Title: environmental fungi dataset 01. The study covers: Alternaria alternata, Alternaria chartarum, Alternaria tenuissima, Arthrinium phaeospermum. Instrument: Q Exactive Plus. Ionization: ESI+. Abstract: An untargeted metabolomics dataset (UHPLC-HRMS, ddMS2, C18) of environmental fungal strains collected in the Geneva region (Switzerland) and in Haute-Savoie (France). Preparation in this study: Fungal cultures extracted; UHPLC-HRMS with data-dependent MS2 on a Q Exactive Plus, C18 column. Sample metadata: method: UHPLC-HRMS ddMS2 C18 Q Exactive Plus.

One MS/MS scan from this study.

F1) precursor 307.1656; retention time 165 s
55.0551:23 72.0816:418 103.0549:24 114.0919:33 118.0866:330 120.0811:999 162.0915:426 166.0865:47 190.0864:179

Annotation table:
F1 (307.1656): [M+H]+ of acetyl-phenylalanylvaline (C16H22N2O4); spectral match. CC(=O)NC(Cc1ccccc1)C(=O)NC(C(=O)O)C(C)C
